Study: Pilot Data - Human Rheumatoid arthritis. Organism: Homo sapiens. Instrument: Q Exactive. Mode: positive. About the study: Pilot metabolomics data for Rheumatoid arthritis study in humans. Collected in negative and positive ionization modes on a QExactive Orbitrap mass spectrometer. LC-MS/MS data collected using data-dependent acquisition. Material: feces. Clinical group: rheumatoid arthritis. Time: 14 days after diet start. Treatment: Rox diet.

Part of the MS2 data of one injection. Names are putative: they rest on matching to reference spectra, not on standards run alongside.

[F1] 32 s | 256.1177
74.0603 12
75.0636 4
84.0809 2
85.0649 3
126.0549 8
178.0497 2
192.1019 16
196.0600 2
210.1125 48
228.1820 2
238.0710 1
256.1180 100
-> Likely formula C12H17NO5 ([M+H]+, ion C12H18NO5+). Estimated probability 0.84.
Peak assignments: m/z 256.1180 precursor; m/z 210.1125 C11H16NO3+; m/z 192.1019 C11H14NO2+; m/z 178.0497 C9H8NO3+; m/z 126.0549 C6H8NO2+; m/z 85.0649 C5H9O+; m/z 84.0809 C5H10N+; m/z 74.0603 C3H8NO+

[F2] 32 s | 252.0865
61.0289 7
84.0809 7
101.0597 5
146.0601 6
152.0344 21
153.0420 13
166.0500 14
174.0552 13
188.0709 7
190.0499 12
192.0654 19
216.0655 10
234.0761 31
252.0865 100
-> Ion formula C12H14NO5+; adduct and structure open. Estimated probability 0.99.
Peak assignments: m/z 252.0865 precursor; m/z 234.0761 C12H12NO4+; m/z 216.0655 C12H10NO3+; m/z 192.0654 C10H10NO3+; m/z 190.0499 C10H8NO3+; m/z 188.0709 C11H10NO2+; m/z 174.0552 C10H8NO2+; m/z 166.0500 C8H8NO3+; m/z 153.0420 C7H7NO3+•; m/z 152.0344 C7H6NO3+; m/z 146.0601 C9H8NO+; m/z 101.0597 C5H9O2+; m/z 84.0809 C5H10N+; m/z 61.0289 C2H5O2+

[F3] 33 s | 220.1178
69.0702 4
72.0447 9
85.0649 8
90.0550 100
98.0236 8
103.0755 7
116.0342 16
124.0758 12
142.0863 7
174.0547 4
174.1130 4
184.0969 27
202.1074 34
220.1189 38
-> Neutral formula C9H17NO5 ([M+H]+); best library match pantothenic acid, SMILES CC(C)(CO)C(O)C(=O)NCCC(=O)O.
Peak assignments: m/z 220.1189 precursor; m/z 202.1074 C9H16NO4+; m/z 184.0969 C9H14NO3+; m/z 174.1130 C8H16NO3+; m/z 142.0863 C7H12NO2+; m/z 124.0758 C7H10NO+; m/z 116.0342 C4H6NO3+ (piece *C(=O)NCCC(=O)O); m/z 103.0755 C5H11O2+ (piece *C(O)C(C)(C)CO); m/z 98.0236 C4H4NO2+; m/z 90.0550 C3H8NO2+; m/z 85.0649 C5H9O+; m/z 72.0447 C3H6NO+; m/z 69.0702 C5H9+

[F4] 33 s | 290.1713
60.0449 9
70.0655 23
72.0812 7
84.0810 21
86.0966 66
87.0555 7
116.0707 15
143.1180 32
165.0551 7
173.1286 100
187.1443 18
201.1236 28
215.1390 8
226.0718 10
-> Likely formula C12H23N3O5 ([M+H]+, ion C12H24N3O5+). Estimated probability 0.93.
Structure candidates for C12H23N3O5 [M+H]+, most likely first: Gly-Thr-Ile, CCC(C)C(NC(=O)C(NC(=O)CN)C(C)O)C(=O)O: 8%; Ser-Ala-Ile, CCC(C)C(NC(=O)C(C)NC(=O)C(N)CO)C(=O)O: 4%; Gly-Ile-Thr, CCC(C)C(NC(=O)CN)C(=O)NC(C(=O)O)C(C)O: 4%; none of these: 84%
Peak assignments: m/z 215.1390 C10H19N2O3+; m/z 201.1236 C9H17N2O3+; m/z 187.1443 C9H19N2O2+; m/z 173.1286 C8H17N2O2+; m/z 165.0551 C9H9O3+; m/z 143.1180 C7H15N2O+; m/z 116.0707 C5H10NO2+; m/z 87.0555 C3H7N2O+; m/z 86.0966 C5H12N+; m/z 84.0810 C5H10N+; m/z 72.0812 C4H10N+; m/z 70.0655 C4H8N+; m/z 60.0449 C2H6NO+

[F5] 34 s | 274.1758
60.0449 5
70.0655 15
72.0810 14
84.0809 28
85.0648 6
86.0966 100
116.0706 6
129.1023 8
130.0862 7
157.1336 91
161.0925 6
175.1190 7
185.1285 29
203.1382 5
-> Likely formula C12H23N3O4 ([M+H]+, ion C12H24N3O4+). Likely class: Polypeptides. Estimated probability 0.98.
Structure candidates for C12H23N3O4 [M+H]+, most likely first: Ile-Ala-Ala, CCC(C)C(N)C(=O)NC(C)C(=O)NC(C)C(=O)O: 15%; Leu-Ala-Ala, CC(C)CC(N)C(=O)NC(C)C(=O)NC(C)C(=O)O: 11%; none of these: 74%
Peak assignments: m/z 203.1382 C9H19N2O3+; m/z 185.1285 C9H17N2O2+; m/z 161.0925 C6H13N2O3+; m/z 157.1336 C8H17N2O+; m/z 130.0862 C6H12NO2+; m/z 129.1023 C6H13N2O+; m/z 116.0706 C5H10NO2+; m/z 86.0966 C5H12N+; m/z 85.0648 C5H9O+; m/z 84.0809 C5H10N+; m/z 72.0810 C4H10N+; m/z 70.0655 C4H8N+; m/z 60.0449 C2H6NO+

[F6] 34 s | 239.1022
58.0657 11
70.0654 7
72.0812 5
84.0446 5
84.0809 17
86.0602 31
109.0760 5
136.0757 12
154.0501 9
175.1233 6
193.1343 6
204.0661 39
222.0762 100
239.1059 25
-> Likely formula C11H14N2O4 ([M+H]+, ion C11H15N2O4+). Estimated probability 0.95.
Structure candidates for C11H14N2O4 [M+H]+, most likely first: 5-(4-aminobutanoylamino)-2-hydroxybenzoic acid, NCCCC(=O)Nc1ccc(O)c(C(=O)O)c1: 38%; 3-(4-aminobutanoylamino)-4-hydroxybenzoic acid, NCCCC(=O)Nc1cc(C(=O)O)ccc1O: 16%; 4-(4-aminobutanoylamino)-2-hydroxybenzoic acid, NCCCC(=O)Nc1ccc(C(=O)O)c(O)c1: 3%; none of these: 43%
Peak assignments: m/z 222.0762 C11H12NO4+; m/z 204.0661 C11H10NO3+; m/z 154.0501 C7H8NO3+; m/z 136.0757 C8H10NO+; m/z 109.0760 C6H9N2+; m/z 86.0602 C4H8NO+; m/z 84.0809 C5H10N+; m/z 84.0446 C4H6NO+; m/z 72.0812 C4H10N+; m/z 70.0654 C4H8N+; m/z 58.0657 C3H8N+

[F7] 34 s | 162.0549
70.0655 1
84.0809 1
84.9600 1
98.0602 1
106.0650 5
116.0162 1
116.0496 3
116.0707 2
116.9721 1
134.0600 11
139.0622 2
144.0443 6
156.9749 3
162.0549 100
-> Ion formula C9H8NO2+; adduct and structure open. Likely class: Quinolines and derivatives. Possibly formed in the source. Estimated probability 1.00.
Peak assignments: m/z 162.0549 precursor; m/z 144.0443 C9H6NO+; m/z 134.0600 C8H8NO+; m/z 116.0496 C8H6N+; m/z 106.0650 C7H8N+

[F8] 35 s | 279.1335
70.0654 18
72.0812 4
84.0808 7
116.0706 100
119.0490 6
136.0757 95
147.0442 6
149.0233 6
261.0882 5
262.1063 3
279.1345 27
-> [M+H]+, C14H18N2O4, O=C(C(N)Cc1ccc(O)cc1)N1CCCC1C(=O)O, tyrosyl-proline [level 2].
Peak assignments: m/z 279.1345 precursor; m/z 149.0233 C8H5O3+; m/z 147.0442 C9H7O2+; m/z 136.0757 C8H10NO+ tyrosine immonium; m/z 119.0490 C8H7O+; m/z 116.0706 C5H10NO2+ (piece *N1CCCC1C(=O)O); m/z 84.0808 C5H10N+; m/z 72.0812 C4H10N+; m/z 70.0654 C4H8N+ pyrrolinium (proline/pyrrolidine immonium)

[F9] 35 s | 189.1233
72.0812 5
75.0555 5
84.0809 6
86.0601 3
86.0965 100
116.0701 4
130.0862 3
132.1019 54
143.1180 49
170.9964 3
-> Ion formula C8H17N2O3+; adduct and structure open. Likely class: Carboxylic acids and derivatives. Estimated probability 1.00.
Peak assignments: m/z 143.1180 C7H15N2O+; m/z 132.1019 C6H14NO2+; m/z 86.0965 C5H12N+; m/z 84.0809 C5H10N+; m/z 75.0555 C2H7N2O+; m/z 72.0812 C4H10N+

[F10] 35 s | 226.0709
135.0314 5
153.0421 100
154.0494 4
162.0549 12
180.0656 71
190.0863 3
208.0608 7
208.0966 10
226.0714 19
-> Ion formula C10H12NO5+; adduct and structure open. Likely class: Carboxylic acids and derivatives. Estimated probability 1.00.
Peak assignments: m/z 226.0714 precursor; m/z 208.0608 C10H10NO4+; m/z 180.0656 C9H10NO3+; m/z 162.0549 C9H8NO2+; m/z 154.0494 C7H8NO3+; m/z 153.0421 C7H7NO3+•

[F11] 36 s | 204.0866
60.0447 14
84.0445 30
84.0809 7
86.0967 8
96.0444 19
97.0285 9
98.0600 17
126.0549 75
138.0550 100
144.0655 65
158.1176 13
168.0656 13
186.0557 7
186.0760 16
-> Ion formula C8H14NO5+; adduct and structure open. Likely class: Organooxygen compounds. Estimated probability 1.00.
Peak assignments: m/z 186.0760 C8H12NO4+; m/z 168.0656 C8H10NO3+; m/z 144.0655 C6H10NO3+; m/z 138.0550 C7H8NO2+; m/z 126.0549 C6H8NO2+; m/z 98.0600 C5H8NO+; m/z 97.0285 C5H5O2+; m/z 96.0444 C5H6NO+; m/z 86.0967 C5H12N+; m/z 84.0809 C5H10N+; m/z 84.0445 C4H6NO+; m/z 60.0447 C2H6NO+

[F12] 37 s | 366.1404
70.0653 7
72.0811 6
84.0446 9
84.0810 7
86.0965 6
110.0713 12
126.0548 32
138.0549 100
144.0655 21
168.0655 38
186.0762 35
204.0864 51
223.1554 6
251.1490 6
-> [M+H-H2O]+ of C14H25NO11: Gal.beta.1-4GlcNAc, CC(=O)NC1C(O)OC(CO)C(OC2OC(CO)C(O)C(O)C2O)C1O, or an isomer much like it. Likely class: Organooxygen compounds. Estimated probability 0.92.
Structure candidates for C14H25NO11 [M+H-H2O]+, most likely first: Gal.beta.1-4GlcNAc, CC(=O)NC1C(O)OC(CO)C(OC2OC(CO)C(O)C(O)C2O)C1O: 32%; Glycan Lacto-N-biose, CC(=O)NC1C(O)OC(CO)C(O)C1OC1OC(CO)C(O)C(O)C1O: 6%; none of these: 62%
Peak assignments: m/z 251.1490 C11H23O6+; m/z 204.0864 C8H14NO5+; m/z 186.0762 C8H12NO4+; m/z 168.0655 C8H10NO3+; m/z 144.0655 C6H10NO3+; m/z 138.0549 C7H8NO2+; m/z 126.0548 C6H8NO2+; m/z 86.0965 C5H12N+; m/z 84.0810 C5H10N+; m/z 84.0446 C4H6NO+; m/z 72.0811 C4H10N+; m/z 70.0653 C4H8N+
